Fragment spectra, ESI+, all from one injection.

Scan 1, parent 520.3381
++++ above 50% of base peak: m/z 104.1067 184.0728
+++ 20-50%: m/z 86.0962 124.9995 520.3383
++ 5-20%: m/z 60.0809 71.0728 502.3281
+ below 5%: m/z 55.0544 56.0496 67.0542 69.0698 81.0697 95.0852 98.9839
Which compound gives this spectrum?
Level 3: LPC 18:2 | C26H50NO7P | [M+H]+. Double-bond position and branching are not determined. tR 3.0 min.
Annotated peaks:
- 520.3383: precursor
- 502.3281: C26H49NO6P+
- 184.0728: C5H15NO4P+
- 124.9995: C2H6O4P+
- 104.1067: C5H14NO+
- 86.0962: C5H12N+
- 60.0809: C3H10N+

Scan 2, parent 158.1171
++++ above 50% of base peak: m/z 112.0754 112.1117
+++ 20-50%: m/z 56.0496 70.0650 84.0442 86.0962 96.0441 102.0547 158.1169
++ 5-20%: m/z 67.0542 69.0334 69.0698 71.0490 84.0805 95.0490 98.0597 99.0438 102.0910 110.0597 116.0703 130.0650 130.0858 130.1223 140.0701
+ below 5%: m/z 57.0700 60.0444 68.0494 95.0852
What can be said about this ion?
Ion formula C8H16NO2+; adduct and structure open. (p = 1.00). tR 3.2 min.
Annotated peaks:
- 158.1169: precursor
- 130.1223: C7H16NO+
- 130.0858: C6H12NO2+
- 116.0703: C5H10NO2+
- 112.1117: C7H14N+
- 112.0754: C6H10NO+
- 110.0597: C6H8NO+
- 102.0910: C5H12NO+
- 102.0547: C4H8NO2+
- 99.0438: C5H7O2+
- 98.0597: C5H8NO+
- 96.0441: C5H6NO+
- 95.0852: C7H11+
- 95.0490: C6H7O+
- 86.0962: C5H12N+
- 84.0805: C5H10N+
- 84.0442: C4H6NO+
- 71.0490: C4H7O+
- 70.0650: C4H8N+
- 69.0698: C5H9+
- 69.0334: C4H5O+
- 67.0542: C5H7+
- 60.0444: C2H6NO+
- 57.0700: C4H9+
- 56.0496: C3H6N+

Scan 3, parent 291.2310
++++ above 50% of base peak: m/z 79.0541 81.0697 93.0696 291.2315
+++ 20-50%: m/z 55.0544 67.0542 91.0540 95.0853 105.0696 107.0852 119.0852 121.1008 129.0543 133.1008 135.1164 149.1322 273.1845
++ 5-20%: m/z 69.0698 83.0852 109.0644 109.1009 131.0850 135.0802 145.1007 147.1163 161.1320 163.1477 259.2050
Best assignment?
Ion formula C19H31O2+; adduct and structure open. Likely class: Fatty Acyls. (p = 1.00). tR 3.0 min.
Annotated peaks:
- 291.2315: precursor
- 259.2050: C18H27O+
- 163.1477: C12H19+
- 161.1320: C12H17+
- 149.1322: C11H17+
- 147.1163: C11H15+
- 145.1007: C11H13+
- 135.1164: C10H15+
- 135.0802: C9H11O+
- 133.1008: C10H13+
- 131.0850: C10H11+
- 121.1008: C9H13+
- 119.0852: C9H11+
- 109.1009: C8H13+
- 109.0644: C7H9O+
- 107.0852: C8H11+
- 105.0696: C8H9+
- 95.0853: C7H11+
- 93.0696: C7H9+
- 91.0540: C7H7+
- 83.0852: C6H11+
- 81.0697: C6H9+
- 79.0541: C6H7+
- 69.0698: C5H9+
- 67.0542: C5H7+
- 55.0544: C4H7+

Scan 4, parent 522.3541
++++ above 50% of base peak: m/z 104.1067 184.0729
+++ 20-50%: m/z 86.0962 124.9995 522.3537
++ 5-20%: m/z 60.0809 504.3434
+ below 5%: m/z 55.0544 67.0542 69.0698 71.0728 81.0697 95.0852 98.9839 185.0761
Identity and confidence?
lysophosphatidylcholine; LPC 18:1; C26H52NO7P; [M+H]+. tR 3.0 min.
Annotated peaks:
- 522.3537: precursor
- 504.3434: C26H51NO6P+
- 184.0729: C5H15NO4P+
- 124.9995: C2H6O4P+
- 104.1067: C5H14NO+
- 86.0962: C5H12N+
- 60.0809: C3H10N+

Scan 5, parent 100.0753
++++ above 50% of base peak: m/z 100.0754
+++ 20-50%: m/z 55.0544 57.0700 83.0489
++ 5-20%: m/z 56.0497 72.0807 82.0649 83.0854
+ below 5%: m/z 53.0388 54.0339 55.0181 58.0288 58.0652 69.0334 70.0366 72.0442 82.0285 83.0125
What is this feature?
Ion formula C5H10NO+; adduct and structure open. (p = 1.00). tR 3.1 min.
Annotated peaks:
- 100.0754: precursor
- 83.0489: C5H7O+
- 82.0649: C5H8N+
- 72.0807: C4H10N+
- 72.0442: C3H6NO+
- 69.0334: C4H5O+
- 58.0652: C3H8N+
- 57.0700: C4H9+
- 56.0497: C3H6N+
- 55.0544: C4H7+
- 55.0181: C3H3O+

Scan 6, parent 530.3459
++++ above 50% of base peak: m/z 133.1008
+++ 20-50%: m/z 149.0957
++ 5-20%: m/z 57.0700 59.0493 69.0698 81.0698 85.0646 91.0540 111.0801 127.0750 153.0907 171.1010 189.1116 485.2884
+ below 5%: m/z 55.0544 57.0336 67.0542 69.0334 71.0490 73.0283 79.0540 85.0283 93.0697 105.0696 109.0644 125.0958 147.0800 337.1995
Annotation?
Ion formula C31H48NO6+; adduct and structure open. Likely class: Benzene and substituted derivatives. (p = 0.97). tR 3.2 min.
Annotated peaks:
- 485.2884: C29H41O6+
- 337.1995: C19H29O5+
- 189.1116: C9H17O4+
- 171.1010: C9H15O3+
- 153.0907: C9H13O2+
- 149.0957: C10H13O+
- 133.1008: C10H13+
- 127.0750: C7H11O2+
- 111.0801: C7H11O+
- 105.0696: C8H9+
- 91.0540: C7H7+
- 85.0646: C5H9O+
- 81.0698: C6H9+
- 79.0540: C6H7+
- 69.0698: C5H9+
- 59.0493: C3H7O+
- 57.0700: C4H9+
- 57.0336: C3H5O+

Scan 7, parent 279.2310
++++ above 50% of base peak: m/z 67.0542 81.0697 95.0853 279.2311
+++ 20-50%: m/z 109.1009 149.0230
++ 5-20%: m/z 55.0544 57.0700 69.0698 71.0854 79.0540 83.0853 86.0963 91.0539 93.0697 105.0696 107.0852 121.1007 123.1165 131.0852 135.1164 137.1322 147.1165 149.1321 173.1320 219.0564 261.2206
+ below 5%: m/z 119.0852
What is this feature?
Ion formula C18H31O2+; adduct and structure open. Likely class: Fatty Acyls. (p = 1.00). tR 3.0 min.
Annotated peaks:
- 279.2311: precursor
- 261.2206: C18H29O+
- 149.1321: C11H17+
- 147.1165: C11H15+
- 137.1322: C10H17+
- 135.1164: C10H15+
- 131.0852: C10H11+
- 123.1165: C9H15+
- 121.1007: C9H13+
- 119.0852: C9H11+
- 109.1009: C8H13+
- 107.0852: C8H11+
- 105.0696: C8H9+
- 95.0853: C7H11+
- 93.0697: C7H9+
- 91.0539: C7H7+
- 83.0853: C6H11+
- 81.0697: C6H9+
- 79.0540: C6H7+
- 71.0854: C5H11+
- 69.0698: C5H9+
- 67.0542: C5H7+
- 57.0700: C4H9+
- 55.0544: C4H7+

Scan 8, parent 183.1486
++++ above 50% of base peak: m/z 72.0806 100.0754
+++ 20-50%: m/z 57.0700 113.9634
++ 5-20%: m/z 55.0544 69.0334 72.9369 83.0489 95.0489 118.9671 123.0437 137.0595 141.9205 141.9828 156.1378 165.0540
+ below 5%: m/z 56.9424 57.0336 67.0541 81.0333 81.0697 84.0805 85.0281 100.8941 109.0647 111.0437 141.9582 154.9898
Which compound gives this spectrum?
Ion formula C10H19N2O+; adduct and structure open. (p = 1.00). tR 3.2 min.
Annotated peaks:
- 156.1378: C9H18NO+
- 100.0754: C5H10NO+
- 95.0489: C6H7O+
- 83.0489: C5H7O+
- 72.0806: C4H10N+
- 69.0334: C4H5O+
- 57.0700: C4H9+
- 55.0544: C4H7+

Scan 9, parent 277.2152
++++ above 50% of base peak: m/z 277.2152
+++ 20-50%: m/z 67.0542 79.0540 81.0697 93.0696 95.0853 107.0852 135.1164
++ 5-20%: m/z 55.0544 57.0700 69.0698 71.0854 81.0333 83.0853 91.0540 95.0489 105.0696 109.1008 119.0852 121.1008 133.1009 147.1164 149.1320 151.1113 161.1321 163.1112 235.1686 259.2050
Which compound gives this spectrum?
Ion formula C18H29O2+; adduct and structure open. (p = 1.00). tR 3.0 min.
Annotated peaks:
- 277.2152: precursor
- 259.2050: C18H27O+
- 235.1686: C15H23O2+
- 163.1112: C11H15O+
- 161.1321: C12H17+
- 151.1113: C10H15O+
- 149.1320: C11H17+
- 147.1164: C11H15+
- 135.1164: C10H15+
- 133.1009: C10H13+
- 121.1008: C9H13+
- 119.0852: C9H11+
- 109.1008: C8H13+
- 107.0852: C8H11+
- 105.0696: C8H9+
- 95.0853: C7H11+
- 95.0489: C6H7O+
- 93.0696: C7H9+
- 91.0540: C7H7+
- 83.0853: C6H11+
- 81.0697: C6H9+
- 81.0333: C5H5O+
- 79.0540: C6H7+
- 71.0854: C5H11+
- 69.0698: C5H9+
- 67.0542: C5H7+
- 57.0700: C4H9+
- 55.0544: C4H7+

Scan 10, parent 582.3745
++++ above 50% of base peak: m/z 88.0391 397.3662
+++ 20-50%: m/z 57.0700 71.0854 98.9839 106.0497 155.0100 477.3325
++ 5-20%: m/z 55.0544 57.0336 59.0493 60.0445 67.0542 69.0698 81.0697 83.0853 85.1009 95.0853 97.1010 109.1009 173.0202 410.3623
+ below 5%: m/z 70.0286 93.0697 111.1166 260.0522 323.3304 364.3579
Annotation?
[M+H]+ of LPS 22:0, C28H56NO9P. (p = 0.95). tR 3.2 min.
Annotated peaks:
- 477.3325: C25H50O6P+
- 410.3623: C25H48NO3+
- 397.3662: C25H49O3+
- 173.0202: C3H10O6P+
- 155.0100: C3H8O5P+
- 109.1009: C8H13+
- 106.0497: C3H8NO3+
- 98.9839: H4O4P+
- 97.1010: C7H13+
- 95.0853: C7H11+
- 88.0391: C3H6NO2+
- 85.1009: C6H13+
- 83.0853: C6H11+
- 81.0697: C6H9+
- 71.0854: C5H11+
- 69.0698: C5H9+
- 67.0542: C5H7+
- 60.0445: C2H6NO+
- 59.0493: C3H7O+
- 57.0700: C4H9+
- 57.0336: C3H5O+
- 55.0544: C4H7+

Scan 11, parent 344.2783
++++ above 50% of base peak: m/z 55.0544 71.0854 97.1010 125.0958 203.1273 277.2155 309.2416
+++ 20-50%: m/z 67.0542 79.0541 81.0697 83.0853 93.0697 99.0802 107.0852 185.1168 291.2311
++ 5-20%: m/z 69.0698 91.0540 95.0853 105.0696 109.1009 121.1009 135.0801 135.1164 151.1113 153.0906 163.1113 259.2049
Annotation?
Ion formula C19H38NO4+; adduct and structure open. Likely class: Fatty Acyls. (p = 0.97). tR 2.9 min.
Annotated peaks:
- 309.2416: C19H33O3+
- 291.2311: C19H31O2+
- 277.2155: C18H29O2+
- 259.2049: C18H27O+
- 203.1273: C10H19O4+
- 185.1168: C10H17O3+
- 163.1113: C11H15O+
- 153.0906: C9H13O2+
- 151.1113: C10H15O+
- 135.1164: C10H15+
- 135.0801: C9H11O+
- 125.0958: C8H13O+
- 121.1009: C9H13+
- 109.1009: C8H13+
- 107.0852: C8H11+
- 105.0696: C8H9+
- 99.0802: C6H11O+
- 97.1010: C7H13+
- 95.0853: C7H11+
- 93.0697: C7H9+
- 91.0540: C7H7+
- 83.0853: C6H11+
- 81.0697: C6H9+
- 79.0541: C6H7+
- 71.0854: C5H11+
- 69.0698: C5H9+
- 67.0542: C5H7+
- 55.0544: C4H7+

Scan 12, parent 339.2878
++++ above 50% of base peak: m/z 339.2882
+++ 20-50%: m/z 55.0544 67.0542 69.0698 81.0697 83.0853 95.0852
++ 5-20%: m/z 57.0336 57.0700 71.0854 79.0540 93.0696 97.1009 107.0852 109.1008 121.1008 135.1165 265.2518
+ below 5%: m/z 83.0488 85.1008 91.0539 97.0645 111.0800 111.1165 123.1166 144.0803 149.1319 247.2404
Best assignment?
Ion formula C21H39O3+; adduct and structure open. Likely class: Glycerolipids. (p = 1.00). tR 3.2 min.
Annotated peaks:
- 339.2882: precursor
- 265.2518: C18H33O+
- 247.2404: C18H31+
- 149.1319: C11H17+
- 135.1165: C10H15+
- 123.1166: C9H15+
- 121.1008: C9H13+
- 111.1165: C8H15+
- 111.0800: C7H11O+
- 109.1008: C8H13+
- 107.0852: C8H11+
- 97.1009: C7H13+
- 97.0645: C6H9O+
- 95.0852: C7H11+
- 93.0696: C7H9+
- 91.0539: C7H7+
- 85.1008: C6H13+
- 83.0853: C6H11+
- 83.0488: C5H7O+
- 81.0697: C6H9+
- 79.0540: C6H7+
- 71.0854: C5H11+
- 69.0698: C5H9+
- 67.0542: C5H7+
- 57.0700: C4H9+
- 57.0336: C3H5O+
- 55.0544: C4H7+

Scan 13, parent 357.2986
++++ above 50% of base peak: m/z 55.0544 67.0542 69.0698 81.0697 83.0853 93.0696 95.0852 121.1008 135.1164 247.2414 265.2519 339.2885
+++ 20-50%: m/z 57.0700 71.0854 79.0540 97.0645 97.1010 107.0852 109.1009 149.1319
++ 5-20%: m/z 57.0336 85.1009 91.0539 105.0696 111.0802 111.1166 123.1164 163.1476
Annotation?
[M+H]+ of MG 18:1, C21H40O4. (p = 0.96). tR 3.2 min.
Annotated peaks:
- 339.2885: C21H39O3+
- 265.2519: C18H33O+
- 247.2414: C18H31+
- 163.1476: C12H19+
- 149.1319: C11H17+
- 135.1164: C10H15+
- 123.1164: C9H15+
- 121.1008: C9H13+
- 111.1166: C8H15+
- 111.0802: C7H11O+
- 109.1009: C8H13+
- 107.0852: C8H11+
- 105.0696: C8H9+
- 97.1010: C7H13+
- 97.0645: C6H9O+
- 95.0852: C7H11+
- 93.0696: C7H9+
- 91.0539: C7H7+
- 85.1009: C6H13+
- 83.0853: C6H11+
- 81.0697: C6H9+
- 79.0540: C6H7+
- 71.0854: C5H11+
- 69.0698: C5H9+
- 67.0542: C5H7+
- 57.0700: C4H9+
- 57.0336: C3H5O+
- 55.0544: C4H7+

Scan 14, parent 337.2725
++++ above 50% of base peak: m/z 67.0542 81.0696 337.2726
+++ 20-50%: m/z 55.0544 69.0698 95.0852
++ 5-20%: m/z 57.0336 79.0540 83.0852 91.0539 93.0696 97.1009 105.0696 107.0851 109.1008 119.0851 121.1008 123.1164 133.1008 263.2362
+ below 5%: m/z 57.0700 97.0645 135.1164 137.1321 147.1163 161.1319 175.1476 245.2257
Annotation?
Ion formula C21H37O3+; adduct and structure open. (p = 1.00). tR 3.1 min.
Annotated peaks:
- 337.2726: precursor
- 263.2362: C18H31O+
- 245.2257: C18H29+
- 175.1476: C13H19+
- 161.1319: C12H17+
- 147.1163: C11H15+
- 137.1321: C10H17+
- 135.1164: C10H15+
- 133.1008: C10H13+
- 123.1164: C9H15+
- 121.1008: C9H13+
- 119.0851: C9H11+
- 109.1008: C8H13+
- 107.0851: C8H11+
- 105.0696: C8H9+
- 97.1009: C7H13+
- 97.0645: C6H9O+
- 95.0852: C7H11+
- 93.0696: C7H9+
- 91.0539: C7H7+
- 83.0852: C6H11+
- 81.0696: C6H9+
- 79.0540: C6H7+
- 69.0698: C5H9+
- 67.0542: C5H7+
- 57.0700: C4H9+
- 57.0336: C3H5O+
- 55.0544: C4H7+

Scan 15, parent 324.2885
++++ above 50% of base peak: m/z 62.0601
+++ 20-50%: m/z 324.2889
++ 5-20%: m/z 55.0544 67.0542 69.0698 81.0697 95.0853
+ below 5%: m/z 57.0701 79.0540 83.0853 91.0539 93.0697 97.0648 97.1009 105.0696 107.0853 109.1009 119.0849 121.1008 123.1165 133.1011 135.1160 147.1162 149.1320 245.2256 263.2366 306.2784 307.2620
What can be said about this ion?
[M+H]+ of NAE 18:2, C20H37NO2. (p = 0.99). tR 3.1 min.
Annotated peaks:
- 324.2889: precursor
- 307.2620: C20H35O2+
- 109.1009: C8H13+
- 95.0853: C7H11+
- 93.0697: C7H9+
- 81.0697: C6H9+
- 69.0698: C5H9+
- 67.0542: C5H7+
- 62.0601: C2H8NO+
- 55.0544: C4H7+

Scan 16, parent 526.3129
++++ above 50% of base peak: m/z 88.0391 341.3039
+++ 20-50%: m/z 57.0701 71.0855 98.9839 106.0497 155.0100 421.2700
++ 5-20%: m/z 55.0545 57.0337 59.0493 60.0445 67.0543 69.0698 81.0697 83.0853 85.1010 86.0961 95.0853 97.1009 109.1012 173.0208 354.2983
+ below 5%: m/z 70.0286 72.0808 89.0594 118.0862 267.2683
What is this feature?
[M+H]+ of LPS 18:0, C24H48NO9P. (p = 0.95). tR 3.1 min.
Annotated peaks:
- 421.2700: C21H42O6P+
- 354.2983: C21H40NO3+
- 341.3039: C21H41O3+
- 173.0208: C3H10O6P+
- 155.0100: C3H8O5P+
- 109.1012: C8H13+
- 106.0497: C3H8NO3+
- 98.9839: H4O4P+
- 97.1009: C7H13+
- 95.0853: C7H11+
- 89.0594: C4H9O2+
- 88.0391: C3H6NO2+
- 86.0961: C5H12N+
- 85.1010: C6H13+
- 83.0853: C6H11+
- 81.0697: C6H9+
- 71.0855: C5H11+
- 69.0698: C5H9+
- 67.0543: C5H7+
- 60.0445: C2H6NO+
- 59.0493: C3H7O+
- 57.0701: C4H9+
- 57.0337: C3H5O+
- 55.0545: C4H7+

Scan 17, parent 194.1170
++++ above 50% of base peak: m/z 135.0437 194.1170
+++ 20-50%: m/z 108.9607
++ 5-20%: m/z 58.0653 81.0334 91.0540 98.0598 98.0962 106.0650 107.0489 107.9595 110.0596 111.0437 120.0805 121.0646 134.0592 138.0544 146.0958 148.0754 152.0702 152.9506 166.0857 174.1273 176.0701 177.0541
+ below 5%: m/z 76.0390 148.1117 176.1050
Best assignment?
Ion formula C11H16NO2+; adduct and structure open. (p = 1.00). tR 3.1 min.
Structure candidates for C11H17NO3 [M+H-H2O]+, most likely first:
- isoproterenol, CC(C)NCC(O)c1ccc(O)c(O)c1 (20%)
- CC(NCC(O)c1ccccc1)C(O)O (6%)
- other (74%)
Annotated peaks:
- 194.1170: precursor
- 166.0857: C9H12NO2+
- 152.0702: C8H10NO2+
- 148.1117: C10H14N+
- 148.0754: C9H10NO+
- 146.0958: C10H12N+
- 138.0544: C7H8NO2+
- 135.0437: C8H7O2+
- 134.0592: C8H8NO+
- 121.0646: C8H9O+
- 120.0805: C8H10N+
- 111.0437: C6H7O2+
- 110.0596: C6H8NO+
- 107.0489: C7H7O+
- 106.0650: C7H8N+
- 98.0962: C6H12N+
- 98.0598: C5H8NO+
- 91.0540: C7H7+
- 81.0334: C5H5O+
- 76.0390: C2H6NO2+
- 58.0653: C3H8N+

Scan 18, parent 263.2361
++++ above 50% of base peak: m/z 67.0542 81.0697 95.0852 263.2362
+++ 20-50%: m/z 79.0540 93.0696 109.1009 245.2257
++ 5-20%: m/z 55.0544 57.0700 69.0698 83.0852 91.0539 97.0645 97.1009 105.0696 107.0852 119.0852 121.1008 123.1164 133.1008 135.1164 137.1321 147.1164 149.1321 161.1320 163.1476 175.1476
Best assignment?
Ion formula C18H31O+; adduct and structure open. Likely class: Fatty Acyls. (p = 1.00). tR 3.1 min.
Annotated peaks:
- 263.2362: precursor
- 245.2257: C18H29+
- 175.1476: C13H19+
- 163.1476: C12H19+
- 161.1320: C12H17+
- 149.1321: C11H17+
- 147.1164: C11H15+
- 137.1321: C10H17+
- 135.1164: C10H15+
- 133.1008: C10H13+
- 123.1164: C9H15+
- 121.1008: C9H13+
- 119.0852: C9H11+
- 109.1009: C8H13+
- 107.0852: C8H11+
- 105.0696: C8H9+
- 97.1009: C7H13+
- 97.0645: C6H9O+
- 95.0852: C7H11+
- 93.0696: C7H9+
- 91.0539: C7H7+
- 83.0852: C6H11+
- 81.0697: C6H9+
- 79.0540: C6H7+
- 69.0698: C5H9+
- 67.0542: C5H7+
- 57.0700: C4H9+
- 55.0544: C4H7+

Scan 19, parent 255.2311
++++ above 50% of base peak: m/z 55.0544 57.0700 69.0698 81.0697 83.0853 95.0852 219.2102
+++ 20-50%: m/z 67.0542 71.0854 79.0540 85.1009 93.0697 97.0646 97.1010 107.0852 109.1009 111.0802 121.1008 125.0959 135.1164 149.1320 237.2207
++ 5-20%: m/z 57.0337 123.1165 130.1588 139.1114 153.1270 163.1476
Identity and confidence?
Ion formula C16H31O2+; adduct and structure open. Likely class: Fatty Acyls. (p = 1.00). tR 3.0 min.
Annotated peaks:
- 237.2207: C16H29O+
- 219.2102: C16H27+
- 153.1270: C10H17O+
- 139.1114: C9H15O+
- 135.1164: C10H15+
- 125.0959: C8H13O+
- 123.1165: C9H15+
- 121.1008: C9H13+
- 111.0802: C7H11O+
- 109.1009: C8H13+
- 107.0852: C8H11+
- 97.1010: C7H13+
- 97.0646: C6H9O+
- 95.0852: C7H11+
- 93.0697: C7H9+
- 85.1009: C6H13+
- 83.0853: C6H11+
- 81.0697: C6H9+
- 79.0540: C6H7+
- 71.0854: C5H11+
- 69.0698: C5H9+
- 67.0542: C5H7+
- 57.0700: C4H9+
- 57.0337: C3H5O+
- 55.0544: C4H7+

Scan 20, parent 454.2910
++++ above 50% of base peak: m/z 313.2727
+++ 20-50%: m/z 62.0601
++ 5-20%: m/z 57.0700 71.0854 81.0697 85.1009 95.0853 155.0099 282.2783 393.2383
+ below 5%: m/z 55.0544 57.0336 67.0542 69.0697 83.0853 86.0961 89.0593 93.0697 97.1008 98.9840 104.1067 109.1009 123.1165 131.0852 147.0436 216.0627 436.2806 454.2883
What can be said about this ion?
lysophosphatidylethanolamine; LPE 16:0; C21H44NO7P; [M+H]+. tR 2.9 min.
Annotated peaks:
- 454.2883: precursor
- 436.2806: C21H43NO6P+
- 393.2383: C19H38O6P+
- 313.2727: C19H37O3+
- 282.2783: C18H36NO+
- 155.0099: C3H8O5P+
- 98.9840: H4O4P+
- 95.0853: C7H11+
- 85.1009: C6H13+
- 81.0697: C6H9+
- 71.0854: C5H11+
- 67.0542: C5H7+
- 62.0601: C2H8NO+
- 57.0700: C4H9+

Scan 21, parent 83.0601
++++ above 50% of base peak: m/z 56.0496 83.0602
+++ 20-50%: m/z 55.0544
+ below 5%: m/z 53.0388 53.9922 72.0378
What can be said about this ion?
Ion C4H7N2+, likely [M+H]+ of C4H6N2; structure open. (p = 0.93). tR 3.2 min.
Structure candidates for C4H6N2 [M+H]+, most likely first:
- Fomepizole, Cc1cn[nH]c1 (19%)
- 4-methylimidazole, Cc1cnc[nH]1 (5%)
- N-methylpyrazole, Cn1cccn1 (4%)
- 5-methyl-1H-pyrazole, Cc1ccn[nH]1 (3%)
- 1-Methylimidazole, Cn1ccnc1 (3%)
- other (66%)
Annotated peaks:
- 83.0602: precursor
- 56.0496: C3H6N+

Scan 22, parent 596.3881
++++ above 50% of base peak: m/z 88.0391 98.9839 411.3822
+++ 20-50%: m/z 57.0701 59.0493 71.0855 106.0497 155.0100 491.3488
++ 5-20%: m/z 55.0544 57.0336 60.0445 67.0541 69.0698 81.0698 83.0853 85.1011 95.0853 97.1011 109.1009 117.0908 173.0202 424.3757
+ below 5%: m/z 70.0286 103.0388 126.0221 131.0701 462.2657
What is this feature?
[M+H]+ of LPS 23:0, C29H58NO9P. (p = 0.93). tR 3.1 min.
Annotated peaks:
- 491.3488: C26H52O6P+
- 411.3822: C26H51O3+
- 173.0202: C3H10O6P+
- 155.0100: C3H8O5P+
- 131.0701: C6H11O3+
- 117.0908: C6H13O2+
- 109.1009: C8H13+
- 106.0497: C3H8NO3+
- 103.0388: C4H7O3+
- 98.9839: H4O4P+
- 97.1011: C7H13+
- 95.0853: C7H11+
- 88.0391: C3H6NO2+
- 85.1011: C6H13+
- 83.0853: C6H11+
- 81.0698: C6H9+
- 71.0855: C5H11+
- 70.0286: C3H4NO+
- 69.0698: C5H9+
- 67.0541: C5H7+
- 60.0445: C2H6NO+
- 59.0493: C3H7O+
- 57.0701: C4H9+
- 57.0336: C3H5O+
- 55.0544: C4H7+

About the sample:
Organism or sample type: Mus musculus
Instrument: Q Exactive
Preparation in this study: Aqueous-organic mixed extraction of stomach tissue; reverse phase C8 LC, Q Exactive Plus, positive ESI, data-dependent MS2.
Material: stomach tissue
Method: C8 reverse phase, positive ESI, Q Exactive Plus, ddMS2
Project: Mice GIMap Stomach Positive
Accession: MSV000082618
